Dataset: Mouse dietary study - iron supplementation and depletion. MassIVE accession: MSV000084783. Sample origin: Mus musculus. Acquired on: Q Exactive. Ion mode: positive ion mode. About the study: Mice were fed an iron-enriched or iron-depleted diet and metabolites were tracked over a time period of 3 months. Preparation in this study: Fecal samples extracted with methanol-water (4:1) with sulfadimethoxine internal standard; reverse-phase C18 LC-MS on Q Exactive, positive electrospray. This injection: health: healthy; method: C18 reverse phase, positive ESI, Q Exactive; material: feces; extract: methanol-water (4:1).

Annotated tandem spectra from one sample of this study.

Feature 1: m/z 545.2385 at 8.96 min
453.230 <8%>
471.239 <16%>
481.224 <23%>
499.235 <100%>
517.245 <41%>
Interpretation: Precursor ion composition C29H37O10+; no structure assigned.
Peak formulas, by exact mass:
  517.245 = C28H37O9+ (CO lost)
  499.235 = C28H35O8+ (CH2O2 lost)
  481.224 = C28H33O7+ (CH2O2 + H2O lost)
  471.239 = C27H35O7+ (C2H2O3 lost)
  453.230 = C27H33O6+ (C2H4O4 lost)

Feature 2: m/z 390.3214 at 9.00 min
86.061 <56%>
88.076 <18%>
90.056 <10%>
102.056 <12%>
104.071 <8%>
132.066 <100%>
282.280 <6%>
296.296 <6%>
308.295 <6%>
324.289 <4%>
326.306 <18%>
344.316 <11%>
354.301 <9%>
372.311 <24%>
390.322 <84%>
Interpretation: C21H44NO5+; most likely C21H43NO5 as [M+H]+. No structure assigned. (p = 0.99).
Ranked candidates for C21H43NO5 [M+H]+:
  CCCCCCCCCCCCCCC(O)C(O)C(CO)NC(C)C(=O)O (in silico) 18%
  none of these 82%
Peak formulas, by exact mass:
  390.322 = C21H44NO5+ precursor
  372.311 = C21H42NO4+ (H2O lost)
  354.301 = C21H40NO3+ (2 H2O lost)
  344.316 = C20H42NO3+ (CH2O2 lost)
  326.306 = C20H40NO2+ (CH2O2 + H2O lost)
  324.289 = C20H38NO2+ (CH6O3 lost)
  308.295 = C20H38NO+ (CH6O4 lost)
  296.296 = C19H38NO+ (C2H6O4 lost)
  282.280 = C18H36NO+
  132.066 = C5H10NO3+
  104.071 = C4H10NO2+
  102.056 = C4H8NO2+
  90.056 = C3H8NO2+
  88.076 = C4H10NO+
  86.061 = C4H8NO+

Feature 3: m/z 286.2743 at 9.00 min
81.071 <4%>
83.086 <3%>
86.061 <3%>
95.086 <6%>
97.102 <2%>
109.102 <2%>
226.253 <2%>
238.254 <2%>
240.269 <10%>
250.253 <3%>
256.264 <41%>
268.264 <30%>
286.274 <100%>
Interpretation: Composition C17H36NO2+; not identified further. (p = 1.00).
Peak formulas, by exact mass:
  286.274 = C17H36NO2+ precursor
  268.264 = C17H34NO+ (H2O lost)
  256.264 = C16H34NO+ (CH2O lost)
  250.253 = C17H32N+ (2 H2O lost)
  240.269 = C16H34N+ (CH2O2 lost)
  238.254 = C16H32N+ (CH4O2 lost)
  226.253 = C15H32N+ (C2H4O2 lost)
  109.102 = C8H13+
  97.102 = C7H13+
  95.086 = C7H11+
  86.061 = C4H8NO+
  83.086 = C6H11+
  81.071 = C6H9+

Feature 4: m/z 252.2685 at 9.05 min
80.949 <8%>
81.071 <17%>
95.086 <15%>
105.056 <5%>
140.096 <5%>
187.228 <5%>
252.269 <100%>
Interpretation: Composition C17H34N+; not identified further. (p = 0.98).
Peak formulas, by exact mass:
  252.269 = C17H34N+ precursor
  95.086 = C7H11+
  81.071 = C6H9+

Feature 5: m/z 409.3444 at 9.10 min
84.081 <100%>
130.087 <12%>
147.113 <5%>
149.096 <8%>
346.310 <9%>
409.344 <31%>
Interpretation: C24H45N2O3+; most likely C24H44N2O3 as [M+H]+. No structure assigned. (p = 0.99).
Peak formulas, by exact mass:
  409.344 = C24H45N2O3+ precursor
  346.310 = C23H40NO+ (CH5NO2 lost)
  149.096 = C10H13O+
  147.113 = C6H15N2O2+
  130.087 = C6H12NO2+
  84.081 = C5H10N+

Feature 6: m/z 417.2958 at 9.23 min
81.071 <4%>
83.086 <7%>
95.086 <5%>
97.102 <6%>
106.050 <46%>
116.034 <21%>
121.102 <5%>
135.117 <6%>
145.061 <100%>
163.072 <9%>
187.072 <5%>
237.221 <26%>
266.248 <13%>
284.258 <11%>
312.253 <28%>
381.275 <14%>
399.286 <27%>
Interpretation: C21H41N2O6+; most likely C21H40N2O6 as [M+H]+. No structure assigned. (p = 0.98).
Ranked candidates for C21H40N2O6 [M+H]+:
  CCCCCCCCCCCCCC(O)CC(=O)NCC(=O)NC(CO)C(=O)O (in silico) 15%
  CC(C)CCCCCCCCCCC(O)CC(=O)NCC(=O)NC(CO)C(=O)O (in silico) 6%
  none of these 79%
Peak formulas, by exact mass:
  399.286 = C21H39N2O5+ (H2O lost)
  381.275 = C21H37N2O4+ (2 H2O lost)
  312.253 = C18H34NO3+
  284.258 = C17H34NO2+
  266.248 = C17H32NO+
  237.221 = C16H29O+
  187.072 = C7H11N2O4+
  163.072 = C5H11N2O4+
  145.061 = C5H9N2O3+
  135.117 = C10H15+
  121.102 = C9H13+
  116.034 = C4H6NO3+
  106.050 = C3H8NO3+
  97.102 = C7H13+
  95.086 = C7H11+
  83.086 = C6H11+
  81.071 = C6H9+

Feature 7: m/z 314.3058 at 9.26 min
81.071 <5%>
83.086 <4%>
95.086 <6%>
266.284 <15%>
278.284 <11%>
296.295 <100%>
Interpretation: C19H40NO2+; most likely C19H39NO2 as [M+H]+. No structure assigned. (p = 0.97).
Peak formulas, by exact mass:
  296.295 = C19H38NO+ (H2O lost)
  278.284 = C19H36N+ (2 H2O lost)
  266.284 = C18H36N+ (CH4O2 lost)
  95.086 = C7H11+
  83.086 = C6H11+
  81.071 = C6H9+

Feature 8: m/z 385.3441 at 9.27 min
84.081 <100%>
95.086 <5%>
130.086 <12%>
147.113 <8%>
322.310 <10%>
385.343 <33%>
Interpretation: C22H45N2O3+; most likely C22H44N2O3 as [M+H]+. No structure assigned. Likely class: Carboxylic acids and derivatives. (p = 0.97).
Ranked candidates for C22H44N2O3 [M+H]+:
  2-amino-6-(hexadecanoylamino)hexanoic acid, CCCCCCCCCCCCCCCC(=O)NCCCCC(N)C(=O)O 18%
  Lys-C16:0, CCCCCCCCCCCCCCCC(=O)NC(CCCCN)C(=O)O 12%
  none of these 70%
Peak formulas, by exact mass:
  385.343 = C22H45N2O3+ precursor
  322.310 = C21H40NO+ (CH5NO2 lost)
  147.113 = C6H15N2O2+
  130.086 = C6H12NO2+
  95.086 = C7H11+
  84.081 = C5H10N+

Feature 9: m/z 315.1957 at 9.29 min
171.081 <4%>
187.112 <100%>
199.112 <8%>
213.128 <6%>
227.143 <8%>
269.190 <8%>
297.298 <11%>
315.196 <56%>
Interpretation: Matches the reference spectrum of 1,4a-dimethyl-9-oxo-7-propan-2-yl-3,4,10,10a-tetrahydro-2H-phenanthrene-1-carboxylic acid. Formula C20H26O3, ion [M+H]+, structure CC(C)c1ccc2c(c1)C(=O)CC1C(C)(C(=O)O)CCCC21C.
Peak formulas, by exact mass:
  315.196 = C20H27O3+ precursor
  269.190 = C19H25O+ (CH2O2 lost)
  227.143 = C16H19O+ (C4H8O2 lost)
  213.128 = C15H17O+
  199.112 = C14H15O+
  187.112 = C13H15O+
  171.081 = C12H11O+

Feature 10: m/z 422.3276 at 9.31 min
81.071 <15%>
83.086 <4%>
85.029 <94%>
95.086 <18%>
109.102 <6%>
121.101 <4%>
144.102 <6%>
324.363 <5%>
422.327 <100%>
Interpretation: Composition C25H44NO4+; not identified further. (p = 1.00).
Peak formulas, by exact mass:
  422.327 = C25H44NO4+ precursor
  144.102 = C7H14NO2+
  121.101 = C9H13+
  109.102 = C8H13+
  95.086 = C7H11+
  85.029 = C4H5O2+
  83.086 = C6H11+
  81.071 = C6H9+

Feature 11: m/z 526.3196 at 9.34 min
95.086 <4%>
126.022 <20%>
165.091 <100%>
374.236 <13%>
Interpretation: C28H48NO6S+; most likely C28H47NO6S as [M+H]+. No structure assigned. (p = 0.88).
Ranked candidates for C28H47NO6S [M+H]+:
  Cc1c(C)c2c(c(C)c1O)CCC(C)(CCCC(C)CCCC(C)CCC(=O)NCCS(=O)(=O)O)O2 (in silico) 17%
  none of these 83%
Peak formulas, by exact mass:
  374.236 = C19H36NO4S+
  165.091 = C10H13O2+
  126.022 = C2H8NO3S+
  95.086 = C7H11+

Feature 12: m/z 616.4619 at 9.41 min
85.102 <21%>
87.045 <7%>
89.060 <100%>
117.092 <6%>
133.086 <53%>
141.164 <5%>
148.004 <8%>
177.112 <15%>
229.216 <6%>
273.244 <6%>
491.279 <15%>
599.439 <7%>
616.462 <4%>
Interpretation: C30H66NO11+; most likely C30H62O11 as [M+NH4]+. No structure assigned. Likely class: Organooxygen compounds. (p = 0.94).
Ranked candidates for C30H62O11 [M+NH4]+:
  CCCCCCCCCCOCCOCCOCCOCCOCCOCCOCCOCCOCCOCCO 46%
  none of these 54%
Peak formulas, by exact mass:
  616.462 = C30H66NO11+ precursor
  599.439 = C30H63O11+ (NH3 lost)
  273.244 = C16H33O3+
  229.216 = C14H29O2+
  177.112 = C8H17O4+
  141.164 = C10H21+
  133.086 = C6H13O3+
  117.092 = C6H13O2+
  89.060 = C4H9O2+
  87.045 = C4H7O2+
  85.102 = C6H13+

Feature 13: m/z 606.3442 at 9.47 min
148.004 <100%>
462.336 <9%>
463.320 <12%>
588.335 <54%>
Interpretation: C31H53NNaO7S+; most likely C31H53NO7S as [M+Na]+. No structure assigned. (p = 0.97).
Ranked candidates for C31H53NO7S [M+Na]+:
  CC(CCC(=O)NCCS(=O)(=O)O)C1CCC2C3C(OC4CCOCC4)CC4CC(O)CCC4(C)C3CCC12C 6%
  CC(CCC(=O)NCCS(=O)(=O)O)C(=O)CCC(C)C1CCC2C3C(O)CC4CC(O)CCC4(C)C3CCC12C (in silico) 6%
  none of these 88%
Peak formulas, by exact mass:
  588.335 = C31H51NNaO6S+ (H2O lost)

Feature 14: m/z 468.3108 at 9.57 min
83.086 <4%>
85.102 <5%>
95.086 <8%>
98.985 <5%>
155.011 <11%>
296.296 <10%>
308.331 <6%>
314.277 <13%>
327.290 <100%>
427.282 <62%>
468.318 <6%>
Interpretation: Composition C22H47NO7P+; not identified further. (p = 0.91).
Peak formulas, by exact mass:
  427.282 = C20H44O7P+ (C2H3N lost)
  327.290 = C20H39O3+
  308.331 = C21H42N+
  296.296 = C19H38NO+
  155.011 = C3H8O5P+
  98.985 = H4O4P+
  95.086 = C7H11+
  85.102 = C6H13+
  83.086 = C6H11+

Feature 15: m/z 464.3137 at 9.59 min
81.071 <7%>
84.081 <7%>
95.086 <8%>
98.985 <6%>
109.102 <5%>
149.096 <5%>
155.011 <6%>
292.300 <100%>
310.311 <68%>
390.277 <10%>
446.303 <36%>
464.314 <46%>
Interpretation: C23H47NO6P+; most likely C23H46NO6P as [M+H]+. No structure assigned. (p = 0.96).
Ranked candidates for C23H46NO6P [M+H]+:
  CCCCCC=CCC=CCCCCCCCCNCCOP(=O)(O)OCC(O)CO (in silico) 13%
  none of these 87%
Peak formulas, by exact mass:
  464.314 = C23H47NO6P+ precursor
  446.303 = C23H45NO5P+ (H2O lost)
  390.277 = C20H41NO4P+ (C3H6O2 lost)
  310.311 = C20H40NO+
  292.300 = C20H38N+
  155.011 = C3H8O5P+
  149.096 = C10H13O+
  109.102 = C8H13+
  98.985 = H4O4P+
  95.086 = C7H11+
  84.081 = C5H10N+
  81.071 = C6H9+

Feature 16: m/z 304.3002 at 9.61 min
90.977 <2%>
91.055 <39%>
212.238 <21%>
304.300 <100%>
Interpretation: Composition C21H38N+; not identified further. (p = 1.00).
Peak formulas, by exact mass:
  304.300 = C21H38N+ precursor
  212.238 = C14H30N+ (C7H8 lost)
  91.055 = C7H7+

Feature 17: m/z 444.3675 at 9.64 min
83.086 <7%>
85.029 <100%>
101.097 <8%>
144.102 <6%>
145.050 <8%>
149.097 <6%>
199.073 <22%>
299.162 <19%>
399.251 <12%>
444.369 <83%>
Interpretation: Level 3: CAR 18:0;O | C25H49NO5 | [M+H]+.
Peak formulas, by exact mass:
  444.369 = C25H50NO5+ precursor
  149.097 = C10H13O+
  145.050 = C6H9O4+
  144.102 = C7H14NO2+
  101.097 = C6H13O+
  85.029 = C4H5O2+
  83.086 = C6H11+

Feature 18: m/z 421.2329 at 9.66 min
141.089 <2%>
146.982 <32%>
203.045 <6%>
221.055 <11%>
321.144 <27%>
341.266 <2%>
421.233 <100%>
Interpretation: C18H39NaO7P+; most likely C18H39O7P as [M+Na]+. No structure assigned. (p = 1.00).
Ranked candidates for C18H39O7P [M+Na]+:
  Tri(butoxyethyl)phosphate, CCCCOCCOP(=O)(OCCOCCCC)OCCOCCCC 17%
  none of these 83%
Peak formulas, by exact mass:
  421.233 = C18H39NaO7P+ precursor
  341.266 = C18H38NaO4+ (HPO3 lost)
  321.144 = C12H27NaO6P+
  221.055 = C6H15NaO5P+
  203.045 = C6H13NaO4P+
  146.982 = C2H5NaO4P+
  141.089 = C6H14NaO2+
